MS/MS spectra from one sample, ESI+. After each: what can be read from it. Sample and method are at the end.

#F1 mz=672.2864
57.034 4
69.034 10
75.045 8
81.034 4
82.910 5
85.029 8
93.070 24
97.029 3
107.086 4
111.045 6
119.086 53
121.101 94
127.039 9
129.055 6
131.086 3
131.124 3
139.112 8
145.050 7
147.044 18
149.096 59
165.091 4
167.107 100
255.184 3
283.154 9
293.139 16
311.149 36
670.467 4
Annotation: C31H46NO15+; most likely C31H42O15 as [M+NH4]+. No structure assigned. (p = 0.96). RT = 5.0 min.
Peaks:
- m/z 311.149 C16H23O6+
- m/z 293.139 C16H21O5+
- m/z 283.154 C15H23O5+
- m/z 167.107 C10H15O2+
- m/z 149.096 C10H13O+
- m/z 147.044 C9H7O2+
- m/z 145.050 C6H9O4+
- m/z 139.112 C9H15O+
- m/z 129.055 C6H9O3+
- m/z 127.039 C6H7O3+
- m/z 121.101 C9H13+
- m/z 119.086 C9H11+
- m/z 111.045 C6H7O2+
- m/z 107.086 C8H11+
- m/z 93.070 C7H9+
- m/z 85.029 C4H5O2+
- m/z 81.034 C5H5O+
- m/z 75.045 C3H7O2+
- m/z 69.034 C4H5O+
- m/z 57.034 C3H5O+

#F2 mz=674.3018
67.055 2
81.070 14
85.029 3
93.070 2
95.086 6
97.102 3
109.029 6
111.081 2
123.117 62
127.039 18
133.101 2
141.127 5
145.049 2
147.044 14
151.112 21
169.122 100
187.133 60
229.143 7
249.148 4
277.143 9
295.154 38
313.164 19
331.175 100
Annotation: C31H48NO15+; most likely C31H44O15 as [M+NH4]+. No structure assigned. (p = 0.97). RT = 5.0 min.
Peaks:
- m/z 331.175 C16H27O7+
- m/z 313.164 C16H25O6+
- m/z 295.154 C16H23O5+
- m/z 277.143 C16H21O4+
- m/z 229.143 C12H21O4+
- m/z 187.133 C10H19O3+
- m/z 169.122 C10H17O2+
- m/z 151.112 C10H15O+
- m/z 147.044 C9H7O2+
- m/z 141.127 C9H17O+
- m/z 127.039 C6H7O3+
- m/z 123.117 C9H15+
- m/z 109.029 C6H5O2+
- m/z 95.086 C7H11+
- m/z 81.070 C6H9+

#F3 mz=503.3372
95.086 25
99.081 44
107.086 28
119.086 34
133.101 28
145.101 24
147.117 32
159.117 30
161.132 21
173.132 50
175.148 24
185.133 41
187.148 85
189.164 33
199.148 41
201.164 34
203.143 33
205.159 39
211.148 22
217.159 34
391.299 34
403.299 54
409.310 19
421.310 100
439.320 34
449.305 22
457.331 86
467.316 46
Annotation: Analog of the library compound (CC1CCC2(C(=O)O)CCC3(C)C(=CCC4C5(C)C(O)C(O)C(O)C(C)(C)C5CCC43C)C2C1(C)O); mass difference -2.0157, -H2. So [M+H]+ of C30H46O6. Treat the relationship as a lead only. RT = 5.0 min.
Peaks:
- m/z 467.316 C30H43O4+
- m/z 449.305 C30H41O3+
- m/z 439.320 C29H43O3+
- m/z 421.310 C29H41O2+
- m/z 403.299 C29H39O+
- m/z 217.159 C15H21O+
- m/z 211.148 C16H19+
- m/z 205.159 C14H21O+
- m/z 203.143 C14H19O+
- m/z 201.164 C15H21+
- m/z 199.148 C15H19+
- m/z 189.164 C14H21+
- m/z 187.148 C14H19+
- m/z 185.133 C14H17+
- m/z 175.148 C13H19+
- m/z 173.132 C13H17+
- m/z 161.132 C12H17+
- m/z 159.117 C12H15+
- m/z 147.117 C11H15+
- m/z 145.101 C11H13+
- m/z 133.101 C10H13+
- m/z 119.086 C9H11+
- m/z 107.086 C8H11+
- m/z 99.081 C6H11O+
- m/z 95.086 C7H11+

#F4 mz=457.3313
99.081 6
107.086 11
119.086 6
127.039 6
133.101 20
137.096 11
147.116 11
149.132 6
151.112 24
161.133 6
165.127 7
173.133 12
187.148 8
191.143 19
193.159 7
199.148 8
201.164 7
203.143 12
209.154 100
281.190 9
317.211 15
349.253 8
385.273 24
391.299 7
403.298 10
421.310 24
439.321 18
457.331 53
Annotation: Ion formula C29H45O4+; adduct and structure open. (p = 1.00). RT = 5.0 min.
Peaks:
- m/z 457.331 precursor
- m/z 439.321 C29H43O3+
- m/z 421.310 C29H41O2+
- m/z 403.298 C29H39O+
- m/z 391.299 C28H39O+
- m/z 385.273 C25H37O3+
- m/z 317.211 C20H29O3+
- m/z 281.190 C20H25O+
- m/z 209.154 C13H21O2+
- m/z 203.143 C14H19O+
- m/z 201.164 C15H21+
- m/z 199.148 C15H19+
- m/z 193.159 C13H21O+
- m/z 191.143 C13H19O+
- m/z 187.148 C14H19+
- m/z 173.133 C13H17+
- m/z 165.127 C11H17O+
- m/z 161.133 C12H17+
- m/z 151.112 C10H15O+
- m/z 149.132 C11H17+
- m/z 147.116 C11H15+
- m/z 137.096 C9H13O+
- m/z 133.101 C10H13+
- m/z 127.039 C6H7O3+
- m/z 119.086 C9H11+
- m/z 107.086 C8H11+
- m/z 99.081 C6H11O+

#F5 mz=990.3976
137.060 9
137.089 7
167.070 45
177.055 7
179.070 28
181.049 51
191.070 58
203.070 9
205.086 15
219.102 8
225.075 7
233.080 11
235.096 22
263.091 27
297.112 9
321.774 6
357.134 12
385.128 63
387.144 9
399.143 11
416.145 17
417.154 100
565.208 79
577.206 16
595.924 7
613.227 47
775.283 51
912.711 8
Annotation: C48H64NO21+; most likely C48H60O21 as [M+NH4]+. No structure assigned. (p = 0.94). RT = 5.1 min.
Peaks:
- m/z 775.283 C38H47O17+
- m/z 613.227 C32H37O12+
- m/z 577.206 C32H33O10+
- m/z 565.208 C31H33O10+
- m/z 417.154 C22H25O8+
- m/z 416.145 C32H18N+
- m/z 399.143 C22H23O7+
- m/z 387.144 C21H23O7+
- m/z 385.128 C21H21O7+
- m/z 357.134 C20H21O6+
- m/z 297.112 C18H17O4+
- m/z 263.091 C14H15O5+
- m/z 235.096 C13H15O4+
- m/z 233.080 C13H13O4+
- m/z 225.075 C11H13O5+
- m/z 219.102 C13H15O3+
- m/z 205.086 C12H13O3+
- m/z 203.070 C12H11O3+
- m/z 191.070 C11H11O3+
- m/z 181.049 C9H9O4+
- m/z 179.070 C10H11O3+
- m/z 177.055 C10H9O3+
- m/z 167.070 C9H11O3+
- m/z 137.060 C8H9O2+

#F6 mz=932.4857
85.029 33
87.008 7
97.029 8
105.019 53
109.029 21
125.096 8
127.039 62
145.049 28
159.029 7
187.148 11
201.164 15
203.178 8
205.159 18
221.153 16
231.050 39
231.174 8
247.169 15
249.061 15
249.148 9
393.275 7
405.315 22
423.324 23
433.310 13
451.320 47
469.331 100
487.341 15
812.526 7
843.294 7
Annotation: C45H74NO19+; most likely C45H70O19 as [M+NH4]+. No structure assigned. (p = 0.96). RT = 5.1 min.
Peaks:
- m/z 487.341 C30H47O5+
- m/z 469.331 C30H45O4+
- m/z 451.320 C30H43O3+
- m/z 433.310 C30H41O2+
- m/z 423.324 C29H43O2+
- m/z 405.315 C29H41O+
- m/z 249.148 C15H21O3+
- m/z 249.061 C9H13O8+
- m/z 247.169 C16H23O2+
- m/z 231.174 C16H23O+
- m/z 231.050 C9H11O7+
- m/z 221.153 C14H21O2+
- m/z 205.159 C14H21O+
- m/z 201.164 C15H21+
- m/z 187.148 C14H19+
- m/z 159.029 C6H7O5+
- m/z 145.049 C6H9O4+
- m/z 127.039 C6H7O3+
- m/z 125.096 C8H13O+
- m/z 109.029 C6H5O2+
- m/z 105.019 C3H5O4+
- m/z 97.029 C5H5O2+
- m/z 87.008 C3H3O3+
- m/z 85.029 C4H5O2+

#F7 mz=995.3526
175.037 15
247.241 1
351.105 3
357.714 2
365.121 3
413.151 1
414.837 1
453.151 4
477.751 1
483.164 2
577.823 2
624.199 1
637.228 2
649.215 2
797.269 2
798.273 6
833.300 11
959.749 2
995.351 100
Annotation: C48H60NaO21+; most likely C48H60O21 as [M+Na]+. No structure assigned. Likely class: Lignan glycosides. (p = 0.93). RT = 5.1 min.
Peaks:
- m/z 995.351 precursor
- m/z 833.300 C42H50NaO16+
- m/z 797.269 C40H45O17+
- m/z 453.151 C23H26NaO8+
- m/z 413.151 C28H22NaO2+
- m/z 365.121 C16H22NaO8+
- m/z 351.105 C15H20NaO8+
- m/z 175.037 C8H8NaO3+
Structure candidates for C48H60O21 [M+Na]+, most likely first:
- 0.08 COc1cc(C(O)C(CO)Oc2c(OC)cc(C3OCC4C(c5cc(OC)c(OC(CO)C(O)c6ccc(OC7OC(CO)C(O)C(O)C7O)c(OC)c6)c(OC)c5)OCC34)cc2OC)ccc1O (in silico)
- 0.06 COc1cc(C(O)C(CO)Oc2c(OC)cc(C3CC4OC(c5cc(OC)c(OC(CO)C(O)c6ccc(OC7OC(CO)C(O)C(O)C7O)c(OC)c6)c(OC)c5)CC4O3)cc2OC)ccc1O (in silico)
- 0.86 none of these

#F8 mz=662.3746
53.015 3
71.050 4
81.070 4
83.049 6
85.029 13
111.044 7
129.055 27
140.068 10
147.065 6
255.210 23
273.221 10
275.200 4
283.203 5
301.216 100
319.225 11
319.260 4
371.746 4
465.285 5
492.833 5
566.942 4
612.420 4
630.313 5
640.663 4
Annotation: C32H56NO13+; most likely C32H52O13 as [M+NH4]+. No structure assigned. (p = 0.95). RT = 5.2 min.
Peaks:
- m/z 465.285 C26H41O7+
- m/z 301.216 C20H29O2+
- m/z 275.200 C18H27O2+
- m/z 273.221 C19H29O+
- m/z 255.210 C19H27+
- m/z 147.065 C6H11O4+
- m/z 129.055 C6H9O3+
- m/z 111.044 C6H7O2+
- m/z 85.029 C4H5O2+
- m/z 83.049 C5H7O+
- m/z 81.070 C6H9+
- m/z 71.050 C4H7O+

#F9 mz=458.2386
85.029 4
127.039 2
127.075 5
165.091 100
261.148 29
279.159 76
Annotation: C22H36NO9+; most likely C22H32O9 as [M+NH4]+. No structure assigned. (p = 0.99). RT = 5.2 min.
Peaks:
- m/z 279.159 C16H23O4+
- m/z 261.148 C16H21O3+
- m/z 165.091 C10H13O2+
- m/z 127.075 C7H11O2+
- m/z 85.029 C4H5O2+

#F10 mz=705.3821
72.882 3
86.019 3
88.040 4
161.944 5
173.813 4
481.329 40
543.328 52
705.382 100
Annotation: Ion formula C36H58NaO12+; adduct and structure open. (p = 0.93). RT = 5.2 min.
Peaks:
- m/z 705.382 precursor
- m/z 543.328 C30H48NaO7+
- m/z 481.329 C29H46NaO4+
Structure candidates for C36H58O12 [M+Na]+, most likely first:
- 0.18 CC1(C)CCC2(C(=O)OC3OC(CO)C(O)C(O)C3O)CCC3(C)C(=CCC4C5(C)CC(O)C(O)C(C)(CO)C5C(O)CC43C)C2C1O
- 0.06 CC1(C)CCC2(C(=O)OC3OC(CO)C(O)C(O)C3O)CCC3(C)C(=CCC4C5(C)CC(O)C(O)C(CO)(CO)C5CCC43C)C2C1O
- 0.03 CC1(O)C(CO)CCC2(C(=O)OC3OC(CO)C(O)C(O)C3O)CCC3(C)C(=CCC4C5(C)CC(O)C(O)C(C)(CO)C5CCC43C)C21
- 0.03 CC1CCC2(C(=O)OC3OC(CO)C(O)C(O)C3O)CCC3(C)C(=CCC4C5(C)CC(O)C(O)C(CO)(CO)C5CCC43C)C2C1(C)O
- 0.70 none of these

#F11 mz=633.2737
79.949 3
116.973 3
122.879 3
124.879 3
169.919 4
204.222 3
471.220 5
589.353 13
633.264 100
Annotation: No confident match or formula. RT = 5.2 min

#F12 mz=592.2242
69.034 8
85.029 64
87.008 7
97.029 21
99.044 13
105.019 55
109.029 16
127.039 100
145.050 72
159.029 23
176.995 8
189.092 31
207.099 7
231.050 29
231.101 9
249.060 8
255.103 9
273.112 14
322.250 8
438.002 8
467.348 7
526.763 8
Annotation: C25H38NO15+; most likely C25H34O15 as [M+NH4]+. No structure assigned. (p = 0.96). RT = 5.3 min.
Peaks:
- m/z 273.112 C16H17O4+
- m/z 249.060 C9H13O8+
- m/z 231.101 C14H15O3+
- m/z 231.050 C9H11O7+
- m/z 189.092 C12H13O2+
- m/z 159.029 C6H7O5+
- m/z 145.050 C6H9O4+
- m/z 127.039 C6H7O3+
- m/z 109.029 C6H5O2+
- m/z 105.019 C3H5O4+
- m/z 99.044 C5H7O2+
- m/z 97.029 C5H5O2+
- m/z 87.008 C3H3O3+
- m/z 85.029 C4H5O2+
- m/z 69.034 C4H5O+

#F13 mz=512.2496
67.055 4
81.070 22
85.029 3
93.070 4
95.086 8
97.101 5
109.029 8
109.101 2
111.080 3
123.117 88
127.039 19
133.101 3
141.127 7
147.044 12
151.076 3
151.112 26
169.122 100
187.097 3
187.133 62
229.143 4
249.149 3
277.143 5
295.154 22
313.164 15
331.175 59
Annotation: C25H38NO10+; most likely C25H34O10 as [M+NH4]+. No structure assigned. (p = 0.98). RT = 5.4 min.
Peaks:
- m/z 331.175 C16H27O7+
- m/z 313.164 C16H25O6+
- m/z 295.154 C16H23O5+
- m/z 277.143 C16H21O4+
- m/z 229.143 C12H21O4+
- m/z 187.133 C10H19O3+
- m/z 169.122 C10H17O2+
- m/z 151.112 C10H15O+
- m/z 147.044 C9H7O2+
- m/z 141.127 C9H17O+
- m/z 127.039 C6H7O3+
- m/z 123.117 C9H15+
- m/z 109.029 C6H5O2+
- m/z 97.101 C7H13+
- m/z 95.086 C7H11+
- m/z 93.070 C7H9+
- m/z 81.070 C6H9+

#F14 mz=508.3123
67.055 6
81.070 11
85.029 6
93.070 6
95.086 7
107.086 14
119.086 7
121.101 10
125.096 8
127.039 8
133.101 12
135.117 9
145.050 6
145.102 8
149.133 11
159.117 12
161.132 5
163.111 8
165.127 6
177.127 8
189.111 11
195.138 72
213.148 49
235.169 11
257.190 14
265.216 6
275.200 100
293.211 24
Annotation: C24H46NO10+; most likely C24H42O10 as [M+NH4]+. No structure assigned. (p = 0.96). RT = 5.4 min.
Peaks:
- m/z 275.200 C18H27O2+
- m/z 265.216 C17H29O2+
- m/z 257.190 C18H25O+
- m/z 235.169 C15H23O2+
- m/z 213.148 C12H21O3+
- m/z 195.138 C12H19O2+
- m/z 189.111 C9H17O4+
- m/z 177.127 C12H17O+
- m/z 165.127 C11H17O+
- m/z 163.111 C11H15O+
- m/z 161.132 C12H17+
- m/z 159.117 C12H15+
- m/z 149.133 C11H17+
- m/z 145.102 C11H13+
- m/z 145.050 C6H9O4+
- m/z 135.117 C10H15+
- m/z 133.101 C10H13+
- m/z 127.039 C6H7O3+
- m/z 125.096 C8H13O+
- m/z 121.101 C9H13+
- m/z 119.086 C9H11+
- m/z 107.086 C8H11+
- m/z 95.086 C7H11+
- m/z 93.070 C7H9+
- m/z 85.029 C4H5O2+
- m/z 81.070 C6H9+
- m/z 67.055 C5H7+

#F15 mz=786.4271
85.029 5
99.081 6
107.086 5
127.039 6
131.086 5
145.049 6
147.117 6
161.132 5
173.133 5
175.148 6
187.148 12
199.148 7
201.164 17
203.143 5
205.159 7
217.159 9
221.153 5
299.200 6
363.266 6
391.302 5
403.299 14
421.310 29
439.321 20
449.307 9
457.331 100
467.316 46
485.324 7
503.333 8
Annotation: C39H64NO15+; most likely C39H60O15 as [M+NH4]+. No structure assigned. (p = 0.98). RT = 5.4 min.
Peaks:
- m/z 485.324 C30H45O5+
- m/z 467.316 C30H43O4+
- m/z 457.331 C29H45O4+
- m/z 439.321 C29H43O3+
- m/z 421.310 C29H41O2+
- m/z 403.299 C29H39O+
- m/z 391.302 C28H39O+
- m/z 299.200 C20H27O2+
- m/z 221.153 C14H21O2+
- m/z 217.159 C15H21O+
- m/z 205.159 C14H21O+
- m/z 203.143 C14H19O+
- m/z 201.164 C15H21+
- m/z 199.148 C15H19+
- m/z 187.148 C14H19+
- m/z 175.148 C13H19+
- m/z 173.133 C13H17+
- m/z 161.132 C12H17+
- m/z 147.117 C11H15+
- m/z 145.049 C6H9O4+
- m/z 131.086 C10H11+
- m/z 127.039 C6H7O3+
- m/z 107.086 C8H11+
- m/z 99.081 C6H11O+
- m/z 85.029 C4H5O2+

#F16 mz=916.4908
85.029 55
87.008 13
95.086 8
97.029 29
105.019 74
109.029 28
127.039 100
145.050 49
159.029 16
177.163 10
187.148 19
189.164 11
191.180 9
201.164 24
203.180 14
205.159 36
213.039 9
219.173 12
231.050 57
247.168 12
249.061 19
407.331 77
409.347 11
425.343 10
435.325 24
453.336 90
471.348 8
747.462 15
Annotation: C45H74NO18+; most likely C45H70O18 as [M+NH4]+. No structure assigned. (p = 0.98). RT = 5.5 min.
Peaks:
- m/z 471.348 C30H47O4+
- m/z 453.336 C30H45O3+
- m/z 435.325 C30H43O2+
- m/z 425.343 C29H45O2+
- m/z 409.347 C29H45O+
- m/z 407.331 C29H43O+
- m/z 249.061 C9H13O8+
- m/z 231.050 C9H11O7+
- m/z 219.173 C15H23O+
- m/z 213.039 C9H9O6+
- m/z 205.159 C14H21O+
- m/z 203.180 C15H23+
- m/z 201.164 C15H21+
- m/z 191.180 C14H23+
- m/z 189.164 C14H21+
- m/z 187.148 C14H19+
- m/z 177.163 C13H21+
- m/z 159.029 C6H7O5+
- m/z 145.050 C6H9O4+
- m/z 127.039 C6H7O3+
- m/z 109.029 C6H5O2+
- m/z 105.019 C3H5O4+
- m/z 97.029 C5H5O2+
- m/z 95.086 C7H11+
- m/z 87.008 C3H3O3+
- m/z 85.029 C4H5O2+

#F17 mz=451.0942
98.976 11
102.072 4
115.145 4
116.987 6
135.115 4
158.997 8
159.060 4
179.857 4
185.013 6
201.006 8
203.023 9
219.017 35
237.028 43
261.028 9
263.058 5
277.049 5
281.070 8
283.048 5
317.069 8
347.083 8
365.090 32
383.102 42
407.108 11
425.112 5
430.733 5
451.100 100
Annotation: Not annotated. RT = 5.5 min

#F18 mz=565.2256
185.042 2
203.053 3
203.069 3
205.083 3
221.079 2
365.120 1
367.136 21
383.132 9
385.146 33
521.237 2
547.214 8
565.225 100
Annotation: C26H38NaO12+; most likely C26H38O12 as [M+Na]+. No structure assigned. Likely class: Prenol lipids. (p = 0.96). RT = 5.5 min.
Peaks:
- m/z 565.225 precursor
- m/z 547.214 C26H36NaO11+
- m/z 521.237 C25H38NaO10+
- m/z 385.146 C16H26NaO9+
- m/z 383.132 C16H24NaO9+
- m/z 367.136 C16H24NaO8+
- m/z 365.120 C16H22NaO8+
- m/z 221.079 C10H14NaO4+
- m/z 205.083 C10H14NaO3+
- m/z 203.069 C10H12NaO3+
- m/z 203.053 C6H12NaO6+
- m/z 185.042 C6H10NaO5+

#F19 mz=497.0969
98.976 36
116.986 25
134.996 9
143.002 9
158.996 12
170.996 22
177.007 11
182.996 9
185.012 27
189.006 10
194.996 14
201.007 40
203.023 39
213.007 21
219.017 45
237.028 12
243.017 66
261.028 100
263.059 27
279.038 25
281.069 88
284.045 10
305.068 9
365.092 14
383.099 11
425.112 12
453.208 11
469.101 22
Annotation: Not annotated. RT = 5.5 min

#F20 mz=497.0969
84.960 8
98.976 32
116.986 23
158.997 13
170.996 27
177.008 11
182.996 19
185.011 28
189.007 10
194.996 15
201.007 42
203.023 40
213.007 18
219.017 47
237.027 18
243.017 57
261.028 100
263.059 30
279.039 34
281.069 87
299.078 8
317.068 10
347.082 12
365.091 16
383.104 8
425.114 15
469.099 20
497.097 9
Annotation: No confident match or formula. RT = 5.5 min

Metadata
Source: Nepeta x faassenii
Instrument: Orbitrap Fusion
Sample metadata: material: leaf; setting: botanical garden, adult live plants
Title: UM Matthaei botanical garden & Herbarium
